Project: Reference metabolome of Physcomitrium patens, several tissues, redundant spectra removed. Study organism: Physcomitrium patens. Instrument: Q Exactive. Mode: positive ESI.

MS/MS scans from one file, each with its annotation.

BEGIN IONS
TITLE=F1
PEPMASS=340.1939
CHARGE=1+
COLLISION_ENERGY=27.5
219.1742 100 C15H23O+
203.1429 18 C14H19O+
210.1598 3
121.1012 3
133.1012 3
105.0701 2
161.1323 2
220.1773 2
END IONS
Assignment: Composition C18H30NO3S+; not identified further.

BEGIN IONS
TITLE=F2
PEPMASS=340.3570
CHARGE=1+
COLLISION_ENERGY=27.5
340.3570 100 C22H46NO+ precursor
284.2946 30 C18H38NO+ loss of C4H8
57.0707 16 C4H9+
88.0761 15 C4H10NO+
102.0919 9 C5H12NO+
211.1637 9
281.2419 5
71.0861 5 C5H11+
210.1600 5
72.0813 4 C4H10N+
END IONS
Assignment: Likely formula C22H45NO ([M+H]+, ion C22H46NO+).

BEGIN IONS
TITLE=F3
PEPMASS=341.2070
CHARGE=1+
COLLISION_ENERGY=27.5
212.1643 100 C12H22NO2+
84.0449 70 C4H6NO+
93.0703 43 C7H9+
81.0704 39 C6H9+
341.2061 32 C17H29N2O5+ precursor
324.1803 28 C17H26NO5+ loss of NH3
67.0549 27 C5H7+
70.0658 26 C4H8N+
84.0813 24 C5H10N+
95.0861 19 C7H11+
END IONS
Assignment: Likely formula C17H28N2O5 ([M+H]+, ion C17H29N2O5+). Class: Carboxylic acids and derivatives.

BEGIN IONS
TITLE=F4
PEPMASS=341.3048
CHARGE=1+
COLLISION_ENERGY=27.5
69.0706 100 C5H9+
83.0861 65 C6H11+
95.0859 46 C7H11+
97.1017 41 C7H13+
81.0704 41 C6H9+
55.0550 39 C4H7+
57.0707 34 C4H9+
71.0862 33 C5H11+
111.1173 23 C8H15+
67.0549 19 C5H7+
END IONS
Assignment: Composition C21H41O3+; not identified further.

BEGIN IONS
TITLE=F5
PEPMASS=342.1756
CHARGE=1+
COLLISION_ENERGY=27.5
117.0912 100 C6H13O2+
85.0290 27 C4H5O2+
99.0808 21 C6H11O+
163.0964 13 C7H15O4+
69.0342 9 C4H5O+
57.0342 8 C3H5O+
282.2444 7
71.0861 6 C5H11+
97.0287 6 C5H5O2+
127.0392 6 C6H7O3+
END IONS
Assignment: Likely formula C13H24O9 ([M+NH4]+, ion C13H28NO9+). Class: Fatty Acyls.

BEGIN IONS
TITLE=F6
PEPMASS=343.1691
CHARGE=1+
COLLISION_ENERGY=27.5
171.0804 100 C12H11O+
153.0700 57 C12H9+
91.0548 24 C7H7+
152.0625 15 C12H8+•
173.0963 14 C12H13O+
143.0855 14 C11H11+
128.0624 12 C10H8+•
141.0699 6 C11H9+
67.0549 6 C5H7+
95.0496 5 C6H7O+
END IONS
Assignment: Level 4: C24H23O2+.

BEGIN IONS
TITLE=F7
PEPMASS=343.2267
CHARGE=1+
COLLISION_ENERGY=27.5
93.0706 100 C7H9+
145.1018 90 C11H13+
105.0708 80 C8H9+
244.3038 57
95.0863 56 C7H11+
91.0548 52 C7H7+
231.0119 49
135.0810 48 C9H11O+
156.8334 43
55.0552 35 C4H7+
END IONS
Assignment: Composition C22H31O3+; not identified further.
Possible structures for C22H30O3 [M+H]+ (probability): danazol-m, C#CC1(O)CCC2C3CCC4=CC(=O)C(CO)CC4(C)C3CCC21C, p=26% | not listed, p=74%

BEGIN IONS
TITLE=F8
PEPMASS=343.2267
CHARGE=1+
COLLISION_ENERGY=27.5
95.0859 100 C7H11+
93.0703 81 C7H9+
145.1010 78 C11H13+
105.0701 68 C8H9+
343.2270 68 C22H31O3+ precursor
95.0496 60 C6H7O+
163.1120 45 C11H15O+
151.0755 45 C9H11O2+
107.0859 42 C8H11+
91.0547 42 C7H7+
END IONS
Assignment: Composition C22H31O3+; not identified further.

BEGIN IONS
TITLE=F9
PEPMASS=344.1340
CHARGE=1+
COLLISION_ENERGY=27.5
147.0440 100 C9H7O2+
165.0545 53 C9H9O3+
85.0290 20 C4H5O2+
119.0493 16 C8H7O+
91.0548 6 C7H7+
97.0289 5 C5H5O2+
69.0342 4
145.0503 3
104.9609 2
81.0345 2
END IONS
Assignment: Likely formula C15H18O8 ([M+NH4]+, ion C15H22NO8+). Class: Organooxygen compounds.
Possible structures for C15H18O8 [M+NH4]+ (probability): O=C(O)C=Cc1ccc(OC2OC(CO)C(O)C(O)C2O)cc1, p=30% | Coumaroyl Hexoside, O=C(C=Cc1ccc(O)cc1)OC1OC(CO)C(O)C(O)C1O, p=8% | O=C(O)C=Cc1ccccc1OC1OC(CO)C(O)C(O)C1O, p=5% | not listed, p=57%

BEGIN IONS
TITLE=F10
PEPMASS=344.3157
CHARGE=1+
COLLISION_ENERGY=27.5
106.0867 100 C4H12NO2+
88.0762 49 C4H10NO+
70.0661 29 C4H8N+
100.1129 26 C6H14N+
344.3165 16 C20H42NO3+ precursor
104.9929 9
57.0707 8 C4H9+
END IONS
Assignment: Composition C20H42NO3+; not identified further. Class: Fatty Acyls.
Possible structures for C20H41NO3 [M+H]+ (probability): N,N-bis(2-hydroxyethyl)hexadecanamide, CCCCCCCCCCCCCCCC(=O)N(CCO)CCO, p=22% | not listed, p=78%

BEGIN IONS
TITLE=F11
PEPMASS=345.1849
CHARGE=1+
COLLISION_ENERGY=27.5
105.0703 100 C8H9+
91.0547 56 C7H7+
100.1124 43
327.1743 31 C24H23O+ loss of H2O
104.9929 30
207.0800 23 C15H11O+
262.9825 17
194.0732 14 C14H10O+•
216.0925 12
231.1171 12 C18H15+
END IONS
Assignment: Likely formula C24H24O2 ([M+H]+, ion C24H25O2+).

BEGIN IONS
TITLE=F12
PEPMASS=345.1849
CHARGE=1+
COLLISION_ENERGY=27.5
105.0702 100 C8H9+
91.0547 40 C7H7+
231.1165 26 C18H15+
100.1125 20
327.1744 19 C24H23O+ loss of H2O
207.0800 16 C15H11O+
194.0727 16 C14H10O+•
216.0939 14 C17H12+•
222.1030 11
104.9926 11
END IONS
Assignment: Composition C24H25O2+; not identified further.

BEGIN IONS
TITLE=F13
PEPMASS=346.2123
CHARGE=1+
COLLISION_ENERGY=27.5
60.0816 100 C3H10N+
346.2124 85 C19H28N3O3+ precursor
159.0914 22 C10H11N2+
185.0711 22 C11H9N2O+
130.0651 21 C9H8N+
188.0704 20 C11H10NO2+
146.0596 14 C9H8NO+
132.0810 7 C9H10N+
58.0658 7 C3H8N+
231.0767 5 C12H11N2O3+
END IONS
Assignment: Likely formula C19H28N3O3 ([M]+, ion C19H28N3O3+). Class: Carboxylic acids and derivatives.
Possible structures for C19H28N3O3 [M]+ (probability): CC(C)C(C(=O)NC(Cc1c[nH]c2ccccc12)C(=O)O)[N+](C)(C)C (in silico), p=15% | not listed, p=85%

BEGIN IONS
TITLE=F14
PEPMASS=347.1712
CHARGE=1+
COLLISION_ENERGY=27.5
98.0605 100 C5H8NO+
329.1606 16 C17H21N4O3+ loss of H2O
97.0763 9 C5H9N2+
70.0660 9 C4H8N+
330.1457 9 C17H20N3O4+ loss of NH3
115.0868 7 C5H11N2O+
84.0450 5 C4H6NO+
86.0969 4
130.0656 4
347.1719 3 C17H23N4O4+ precursor
END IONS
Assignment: Likely formula C17H22N4O4 ([M+H]+, ion C17H23N4O4+). Class: Carboxylic acids and derivatives.
Possible structures for C17H22N4O4 [M+H]+ (probability): CNC(CCC(N)=O)C(=O)NC(Cc1c[nH]c2ccccc12)C(=O)O (in silico), p=24% | not listed, p=76%

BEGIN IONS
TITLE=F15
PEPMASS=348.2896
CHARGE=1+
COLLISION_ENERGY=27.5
236.1643 100 C14H22NO2+
292.2265 65
88.1123 43 C5H14N+
227.0329 40
162.8090 38
57.0707 36 C4H9+
107.0496 34 C7H7O+
END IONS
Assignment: Composition C22H38NO2+; not identified further. Class: Benzene and substituted derivatives.

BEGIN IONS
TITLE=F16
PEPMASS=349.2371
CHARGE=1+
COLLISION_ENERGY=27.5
67.0550 100 C5H7+
105.0703 72 C8H9+
81.0704 72 C6H9+
133.1014 64 C10H13+
93.0703 64 C7H9+
119.0860 59 C9H11+
79.0549 56 C6H7+
91.0547 54 C7H7+
95.0857 48 C7H11+
69.0704 45 C5H9+
END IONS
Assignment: Composition C21H33O4+; not identified further.

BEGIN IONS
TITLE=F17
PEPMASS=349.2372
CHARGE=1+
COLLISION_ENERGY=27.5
91.0551 100 C7H7+
275.2019 93 C18H27O2+ loss of C3H6O2
95.0865 67 C7H11+
67.0551 57 C5H7+
81.0708 53 C6H9+
93.0706 49 C7H9+
121.0653 48 C8H9O+
69.0708 47 C5H9+
107.0862 38 C8H11+
57.0343 36 C3H5O+
END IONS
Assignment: Composition C21H33O4+; not identified further.
Possible structures for C21H34O5 [M+H-H2O]+ (probability): CCC=CCC1C(=O)C=CC1CCCCCCCC(=O)OCC(O)CO, p=38% | not listed, p=62%

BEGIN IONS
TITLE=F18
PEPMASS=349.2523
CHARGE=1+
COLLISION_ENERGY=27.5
105.0701 100 C8H9+
93.0703 95 C7H9+
121.1014 82 C9H13+
119.0857 80 C9H11+
91.0545 71 C7H7+
145.1019 65 C11H13+
107.0861 59 C8H11+
109.1017 56 C8H13+
81.0707 54 C6H9+
133.1015 51 C10H13+
END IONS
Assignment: Composition C25H33O+; not identified further.
Possible structures (probability): CC(C=O)=CC=CC=C(C)C=CC=C(C)C=CC1C(C)=CC(O)CC1(C)C as [M+H-H2O]+, p=9% | CC(C=O)=CC=CC=C(C)C=CC=C(C)C=CC1C(C)=CC=CC1(C)C as [M+H]+ (in silico), p=4% | CC(C)=CC=CC(C)=CC=CC(C)=CC=CC=C(C)C=CC=C(C)C=O as [M+H]+ (in silico), p=3% | not listed, p=84%

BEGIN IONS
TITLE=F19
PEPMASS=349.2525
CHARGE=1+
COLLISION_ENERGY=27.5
105.0703 100 C8H9+
119.0857 78 C9H11+
93.0703 67 C7H9+
121.1015 64 C9H13+
107.0858 49 C8H11+
67.0551 47 C5H7+
81.0704 47 C6H9+
109.1016 45 C8H13+
145.1011 45 C11H13+
95.0860 43 C7H11+
END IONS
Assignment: Composition C25H33O+; not identified further.
Possible structures (probability): CC(C=O)=CC=CC=C(C)C=CC=C(C)C=CC1C(C)=CC(O)CC1(C)C as [M+H-H2O]+, p=9% | CC(C=O)=CC=CC=C(C)C=CC=C(C)C=CC1C(C)=CC=CC1(C)C as [M+H]+ (in silico), p=4% | CC(C)=CC=CC(C)=CC=CC(C)=CC=CC=C(C)C=CC=C(C)C=O as [M+H]+ (in silico), p=3% | not listed, p=84%

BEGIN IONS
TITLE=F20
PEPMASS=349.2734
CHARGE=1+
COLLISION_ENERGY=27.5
179.1430 100 C12H19O+
349.2737 72 C22H37O3+ precursor
123.0805 33 C8H11O+
109.0651 23 C7H9O+
81.0706 11 C6H9+
95.0860 10 C7H11+
57.0707 6 C4H9+
71.0862 5 C5H11+
119.0857 5 C9H11+
69.0705 4 C5H9+
END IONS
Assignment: Composition C22H37O3+; not identified further.

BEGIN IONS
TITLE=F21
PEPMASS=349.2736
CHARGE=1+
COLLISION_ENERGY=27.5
179.1429 100 C12H19O+
349.2729 78 C22H37O3+ precursor
123.0804 23 C8H11O+
109.0650 18 C7H9O+
95.0858 14 C7H11+
119.0860 12 C9H11+
93.0702 12 C7H9+
81.0705 10 C6H9+
105.0704 9 C8H9+
57.0706 8 C4H9+
END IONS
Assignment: Composition C22H37O3+; not identified further. Class: Fatty Acyls.

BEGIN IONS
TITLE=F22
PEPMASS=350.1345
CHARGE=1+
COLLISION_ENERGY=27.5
175.0866 100 C10H11N2O+
221.0918 76 C11H13N2O3+
158.0601 68 C10H8NO+
130.0652 49 C9H8N+
84.0449 42 C4H6NO+
132.0445 30 C8H6NO+
157.0762 21 C10H9N2+
350.1341 5 C16H20N3O6+ precursor
203.0820 5 C11H11N2O2+
82.0295 4
END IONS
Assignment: Likely formula C16H19N3O6 ([M+H]+, ion C16H20N3O6+). Class: Carboxylic acids and derivatives.
Possible structures for C16H19N3O6 [M+H]+ (probability): NC(CCC(=O)NC(CC1C(=O)Nc2ccccc21)C(=O)O)C(=O)O (in silico), p=14% | not listed, p=86%

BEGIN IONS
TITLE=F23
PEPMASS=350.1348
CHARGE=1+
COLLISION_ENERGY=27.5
175.0865 100 C10H11N2O+
221.0920 85 C11H13N2O3+
158.0597 76 C10H8NO+
130.0653 57 C9H8N+
84.0449 51 C4H6NO+
132.0447 36 C8H6NO+
157.0763 22 C10H9N2+
70.0658 17 C4H8N+
293.8948 7
244.2475 6
END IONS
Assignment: Likely formula C16H19N3O6 ([M+H]+, ion C16H20N3O6+). Class: Carboxylic acids and derivatives.
Possible structures for C16H19N3O6 [M+H]+ (probability): NC(CCC(=O)NC(CC1C(=O)Nc2ccccc21)C(=O)O)C(=O)O (in silico), p=14% | not listed, p=86%

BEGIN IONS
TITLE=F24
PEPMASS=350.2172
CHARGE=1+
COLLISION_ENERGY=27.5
144.0655 100 C6H10NO3+
126.0553 38 C6H8NO2+
98.0604 34 C5H8NO+
70.0658 31 C4H8N+
84.0449 18 C4H6NO+
244.2265 18
162.0760 13 C6H12NO4+
68.0501 11 C4H6N+
96.0449 10 C5H6NO+
300.1439 9
END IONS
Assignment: Likely formula C16H31NO7 ([M+H]+, ion C16H32NO7+).
Possible structures for C16H31NO7 [M+H]+ (probability): COC(=O)CCCCCCCCOC1OC(CO)C(O)C(O)C1N, p=14% | CCCCCCCC(O)CC(=O)NC1C(O)OC(CO)C(O)C1O (in silico), p=8% | O=C(CCCCCCCCCO)NC1C(O)OC(CO)C(O)C1O (in silico), p=3% | not listed, p=75%

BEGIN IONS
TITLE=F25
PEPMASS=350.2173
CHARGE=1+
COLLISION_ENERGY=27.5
96.0448 100 C5H6NO+
144.0656 73 C6H10NO3+
84.0449 41 C4H6NO+
126.0551 36 C6H8NO2+
98.0604 29 C5H8NO+
70.0659 15 C4H8N+
81.0341 14 C5H5O+
69.0341 14 C4H5O+
80.0500 13 C5H6N+
68.0501 13 C4H6N+
END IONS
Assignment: Composition C16H32NO7+; not identified further.

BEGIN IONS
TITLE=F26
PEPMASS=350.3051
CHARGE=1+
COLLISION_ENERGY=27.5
60.0816 100 C3H10N+
350.3048 31 C22H40NO2+ precursor
252.2321 13 C16H30NO+ loss of C6H10O
81.0704 12 C6H9+
71.0862 10 C5H11+
93.0703 9 C7H9+
95.0860 9 C7H11+
165.1272 6 C11H17O+
55.0550 5 C4H7+
67.0549 5 C5H7+
END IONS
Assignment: Likely formula C22H39NO2 ([M+H]+, ion C22H40NO2+). Class: Fatty Acyls.

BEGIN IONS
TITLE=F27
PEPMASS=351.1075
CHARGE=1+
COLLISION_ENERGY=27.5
229.0860 100 C14H13O3+
247.0966 91 C14H15O4+
159.0810 43 C11H11O+
157.0645 41 C11H9O+
158.0724 34 C11H10O+•
201.0910 30 C13H13O2+
70.0657 29
211.0754 29 C14H11O2+
85.0289 23 C4H5O2+
175.0760 23 C11H11O2+
END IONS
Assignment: Precursor ion composition C17H19O8+; no structure assigned.

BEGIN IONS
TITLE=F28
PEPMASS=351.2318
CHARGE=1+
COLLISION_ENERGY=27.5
105.0702 100 C8H9+
119.0856 99 C9H11+
133.1014 91 C10H13+
121.1014 85 C9H13+
351.2324 82 C24H31O2+ precursor
81.0704 71 C6H9+
131.0854 71 C10H11+
145.1018 67 C11H13+
95.0860 62 C7H11+
157.1013 58 C12H13+
END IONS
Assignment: Composition C24H31O2+; not identified further.
Possible structures (probability): Bufalin, CC12CCC(O)CC1CCC1C2CCC2(C)C(c3ccc(=O)oc3)CCC12O as [M+H-2H2O]+, p=7% | CC1=CC2=CCC3C(C(O)CC4(C)C3C3CC3C43CCC(=O)O3)C2(C)CC1 as [M+H-H2O]+, p=4% | not listed, p=89%

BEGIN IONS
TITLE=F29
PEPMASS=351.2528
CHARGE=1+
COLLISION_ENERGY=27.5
93.0704 100 C7H9+
259.2057 79 C18H27O+ loss of C3H8O3
79.0549 75 C6H7+
107.0858 74 C8H11+
105.0701 73 C8H9+
81.0704 69 C6H9+
91.0548 67 C7H7+
119.0857 60 C9H11+
351.2526 54 C21H35O4+ precursor
67.0550 49 C5H7+
END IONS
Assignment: Composition C21H35O4+; not identified further.

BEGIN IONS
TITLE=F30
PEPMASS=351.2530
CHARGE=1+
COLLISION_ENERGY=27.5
67.0550 100 C5H7+
81.0705 89 C6H9+
93.0704 80 C7H9+
179.1428 68 C12H19O+
79.0549 61 C6H7+
351.2526 58 C21H35O4+ precursor
95.0860 57 C7H11+
135.1170 52 C10H15+
71.0863 52 C5H11+
107.0859 50 C8H11+
END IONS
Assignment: Composition C21H35O4+; not identified further.

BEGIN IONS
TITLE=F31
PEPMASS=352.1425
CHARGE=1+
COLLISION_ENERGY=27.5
120.0116 100 C3H6NO2S+
74.0066 38 C2H4NS+
334.1321 11 C14H24NO6S+ loss of H2O
88.0398 11 C3H6NO2+
352.1426 10 C14H26NO7S+ precursor
298.1105 9 C14H20NO4S+ loss of 3 H2O
252.1063 8 C13H18NO2S+
121.1016 8 C9H13+
131.0857 8 C10H11+
136.0761 7 C8H10NO+
END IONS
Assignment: Likely formula C14H25NO7S ([M+H]+, ion C14H26NO7S+). Class: Carboxylic acids and derivatives.
Possible structures for C14H25NO7S [M+H]+ (probability): NC(CSC(CCCCCCCC(=O)O)C(O)C(=O)O)C(=O)O (in silico), p=8% | NC(CSC(C(=O)O)C(O)CCCCCCCC(=O)O)C(=O)O (in silico), p=3% | not listed, p=89%

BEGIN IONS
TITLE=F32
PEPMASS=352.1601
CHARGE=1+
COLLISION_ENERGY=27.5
85.0290 100 C4H5O2+
127.0390 59 C6H7O3+
105.0186 54 C3H5O4+
69.0342 35 C4H5O+
97.0289 32 C5H5O2+
87.0081 28 C3H3O3+
109.0287 27 C6H5O2+
81.0341 24 C5H5O+
145.0490 22 C6H9O4+
231.0503 15
END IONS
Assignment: Likely formula C14H22O9 ([M+NH4]+, ion C14H26NO9+).
Possible structures for C14H22O9 [M+NH4]+ (probability): CC(C)=CCOC1OC(COC(=O)CC(=O)O)C(O)C(O)C1O (in silico), p=10% | C=CC(C)(C)OC1OC(COC(=O)CC(=O)O)C(O)C(O)C1O (in silico), p=4% | not listed, p=86%

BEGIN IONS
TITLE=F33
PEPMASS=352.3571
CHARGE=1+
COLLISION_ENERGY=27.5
352.3571 100 C23H46NO+ precursor
86.0969 45 C5H12N+
69.0706 5 C5H9+
225.1895 4
85.1018 4 C6H13+
160.8038 4
177.2157 4
57.0706 4 C4H9+
71.0862 4 C5H11+
57.9784 3
END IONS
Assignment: Likely formula C23H45NO ([M+H]+, ion C23H46NO+). Class: Piperidines.
Possible structures for C23H45NO [M+H]+ (probability): 1-piperidin-1-yloctadecan-1-one, CCCCCCCCCCCCCCCCCC(=O)N1CCCCC1 (in silico), p=13% | not listed, p=87%

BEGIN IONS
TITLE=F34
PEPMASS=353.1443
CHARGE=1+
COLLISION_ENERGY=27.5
87.0445 100 C4H7O2+
105.0550 42 C4H9O3+
69.0341 14 C4H5O+
128.0709 9
191.0915 6 C8H15O5+
84.0814 5
155.0702 5 C8H11O3+
173.0813 5 C8H13O4+
86.0968 4
70.0661 3
END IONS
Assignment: Composition C14H25O10+; not identified further.

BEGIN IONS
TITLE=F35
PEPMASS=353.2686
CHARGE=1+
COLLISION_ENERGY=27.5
81.0706 100 C6H9+
67.0551 84 C5H7+
93.0703 74 C7H9+
293.9668 74
266.2927 64
95.0862 63 C7H11+
69.0936 50
57.0707 46 C4H9+
55.0551 45 C4H7+
END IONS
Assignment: Composition C21H37O4+; not identified further.
Possible structures for C21H36O4 [M+H]+ (probability): 5-(7-carboxyheptyl)-2-hexylcyclohex-3-ene-1-carboxylic acid, CCCCCCC1C=CC(CCCCCCCC(=O)O)CC1C(=O)O, p=12% | not listed, p=88%

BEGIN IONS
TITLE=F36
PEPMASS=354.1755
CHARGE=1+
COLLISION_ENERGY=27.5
127.0392 100 C6H7O3+
97.0290 75 C5H5O2+
69.0341 68 C4H5O+
145.0497 62 C6H9O4+
231.0500 53
85.0289 52 C4H5O2+
122.0599 35
99.0444 27 C5H7O2+
136.0757 22
81.0341 20 C5H5O+
END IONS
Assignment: Composition C14H28NO9+; not identified further. Class: Fatty Acyls.

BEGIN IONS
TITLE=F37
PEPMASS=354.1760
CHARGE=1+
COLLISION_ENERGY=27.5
85.0289 100 C4H5O2+
105.0186 61 C3H5O4+
127.0391 56 C6H7O3+
97.0288 35 C5H5O2+
69.0342 34 C4H5O+
109.0287 30 C6H5O2+
87.0081 24 C3H3O3+
81.0342 20 C5H5O+
145.0494 18 C6H9O4+
69.0705 14 C5H9+
END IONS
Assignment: Likely formula C14H24O9 ([M+NH4]+, ion C14H28NO9+). Class: Fatty Acyls.
Possible structures for C14H24O9 [M+NH4]+ (probability): CC(C)CCOC1OC(COC(=O)CC(=O)O)C(O)C(O)C1O (in silico), p=7% | CCCCCOC1OC(COC(=O)CC(=O)O)C(O)C(O)C1O (in silico), p=5% | not listed, p=88%

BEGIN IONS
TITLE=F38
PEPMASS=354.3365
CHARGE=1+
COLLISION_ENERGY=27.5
354.3365 100 C22H44NO2+ precursor
67.0549 54 C5H7+
81.0704 38 C6H9+
95.0859 32 C7H11+
70.0660 30 C4H8N+
88.0762 26 C4H10NO+
93.0704 22 C7H9+
106.0867 16 C4H12NO2+
262.2251 15
69.0706 13 C5H9+
END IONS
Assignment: Composition C22H44NO2+; not identified further.
Possible structures for C22H43NO2 [M+H]+ (probability): CCCCCC=CCC=CCCCCCCCCN(CCO)CCO, p=32% | not listed, p=68%
